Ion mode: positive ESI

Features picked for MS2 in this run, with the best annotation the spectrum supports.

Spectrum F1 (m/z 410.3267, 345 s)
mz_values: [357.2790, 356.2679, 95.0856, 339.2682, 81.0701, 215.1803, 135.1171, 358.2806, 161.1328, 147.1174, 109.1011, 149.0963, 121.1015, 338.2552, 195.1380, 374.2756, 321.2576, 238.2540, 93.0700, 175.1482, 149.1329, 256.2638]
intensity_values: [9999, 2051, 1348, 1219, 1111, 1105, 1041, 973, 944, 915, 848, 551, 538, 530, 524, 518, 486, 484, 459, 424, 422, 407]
annotation: ["C24H37O2+", null, "C7H11+", "C24H35O+", "C6H9+", "C16H23+", "C10H15+", null, "C12H17+", "C11H15+", "C8H13+", "C10H13O+", "C9H13+", null, "C12H19O2+", null, "C24H33+", "C16H32N+", "C7H9+", "C13H19+", "C11H17+", "C16H34NO+"]
Annotation: C24H44NO4+; most likely C24H40O4 as [M+NH4]+. No structure assigned. Class: Steroids and steroid derivatives.
Ranked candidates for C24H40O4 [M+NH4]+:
0.20 Hyodeoxycholic acid, CC(CCC(=O)O)C1CCC2C3CC(O)C4CC(O)CCC4(C)C3CCC12C
0.13 Deoxycholic acid, CC(CCC(=O)O)C1CCC2C3CCC4CC(O)CCC4(C)C3CC(O)C12C
0.11 CC(CCC(=O)O)C1CCC2C3CCC4CC(O)CCC4(C)C3C(O)CC12C
0.07 1beta,3alpha-Dihydroxy-5beta-cholan-24-oic Acid, CC(CCC(=O)O)C1CCC2C3CCC4CC(O)CC(O)C4(C)C3CCC12C
0.06 ChenoDeoxyCholic acid, CC(CCC(=O)O)C1CCC2C3C(O)CC4CC(O)CCC4(C)C3CCC12C
0.43 something else

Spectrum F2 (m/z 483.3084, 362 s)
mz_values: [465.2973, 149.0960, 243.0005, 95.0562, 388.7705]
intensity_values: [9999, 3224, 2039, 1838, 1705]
annotation: ["C23H46O7P+", "C10H13O+", null, null, null]
Annotation: Level 4: C23H47O8P | [M+H]+.

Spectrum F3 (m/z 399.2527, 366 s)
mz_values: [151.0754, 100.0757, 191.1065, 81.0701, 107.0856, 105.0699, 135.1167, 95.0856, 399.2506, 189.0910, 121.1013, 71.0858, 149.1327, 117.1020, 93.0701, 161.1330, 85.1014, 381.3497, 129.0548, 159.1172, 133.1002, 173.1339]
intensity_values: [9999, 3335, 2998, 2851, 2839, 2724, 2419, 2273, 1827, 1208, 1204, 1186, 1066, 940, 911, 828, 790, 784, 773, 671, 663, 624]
annotation: ["C9H11O2+", null, "C12H15O2+", "C6H9+", "C8H11+", "C8H9+", "C10H15+", "C7H11+", "C25H35O4+ (precursor)", "C12H13O2+", "C9H13+", "C5H11+", "C11H17+", null, "C7H9+", "C12H17+", "C6H13+", null, "C6H9O3+", "C12H15+", null, null]
Annotation: The ion is C25H35O4+.

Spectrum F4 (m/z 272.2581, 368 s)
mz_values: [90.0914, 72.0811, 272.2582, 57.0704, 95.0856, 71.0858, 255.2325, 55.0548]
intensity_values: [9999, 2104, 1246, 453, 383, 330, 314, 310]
annotation: ["C4H12NO+", "C4H10N+", "C16H34NO2+ (precursor)", "C4H9+", "C7H11+", "C5H11+", "C16H31O2+", null]
Annotation: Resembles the [M+H]+ spectrum of Lauric isopropanolamide (CCCCCCCCCCCC(=O)NCC(C)O, m/z 258.2428); the precursor differs by +CH2. (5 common, 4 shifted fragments) Ion C16H34NO2+, neutral C16H33NO2. Probably one more CH2 (methylated form or homolog); the site is not known.

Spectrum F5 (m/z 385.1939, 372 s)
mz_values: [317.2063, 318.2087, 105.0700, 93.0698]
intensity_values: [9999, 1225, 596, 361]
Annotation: Unknown.

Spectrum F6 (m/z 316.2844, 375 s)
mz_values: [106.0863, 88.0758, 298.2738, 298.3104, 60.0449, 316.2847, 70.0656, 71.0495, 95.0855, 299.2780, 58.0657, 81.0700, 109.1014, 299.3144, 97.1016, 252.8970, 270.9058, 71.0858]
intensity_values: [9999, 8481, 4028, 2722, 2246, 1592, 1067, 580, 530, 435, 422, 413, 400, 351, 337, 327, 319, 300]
annotation: ["C4H12NO2+", "C4H10NO+", "C18H36NO2+", null, null, "C18H38NO3+ (precursor)", "C4H8N+", null, "C7H11+", null, null, "C6H9+", "C8H13+", null, "C7H13+", null, null, null]
Annotation: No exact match. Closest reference: Thr-C14:0, CCCCCCCCCCCCCC(=O)NC(C(=O)O)C(C)O ([M+H]+ 330.2639), shifted by -13.9793 (+H2 -O). (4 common, 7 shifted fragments) So [M+H]+ of C18H37NO3. Treat the relationship as a lead only.

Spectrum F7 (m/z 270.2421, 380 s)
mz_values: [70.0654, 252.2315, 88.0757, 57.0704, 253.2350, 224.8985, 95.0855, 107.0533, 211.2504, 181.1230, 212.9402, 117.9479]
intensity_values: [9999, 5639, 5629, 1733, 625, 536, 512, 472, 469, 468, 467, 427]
annotation: ["C4H8N+", "C16H30NO+", "C4H10NO+", "C4H9+", null, null, "C7H11+", null, null, null, null, null]
Annotation: The ion is C16H32NO2+.
Ranked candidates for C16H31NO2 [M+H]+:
0.12 N-(4-oxobutyl)dodecanamide, CCCCCCCCCCCC(=O)NCCCC=O
0.88 something else

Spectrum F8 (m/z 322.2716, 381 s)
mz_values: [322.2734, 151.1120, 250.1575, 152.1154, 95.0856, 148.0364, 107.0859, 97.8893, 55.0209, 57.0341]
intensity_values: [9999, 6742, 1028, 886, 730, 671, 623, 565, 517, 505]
annotation: ["C18H37NNaO2+ (precursor)", "C10H15O+", null, null, "C7H11+", null, "C8H11+", null, null, "C3H5O+"]
Annotation: The ion is C18H37NNaO2+. Another ion of the same compound would help confirm this.
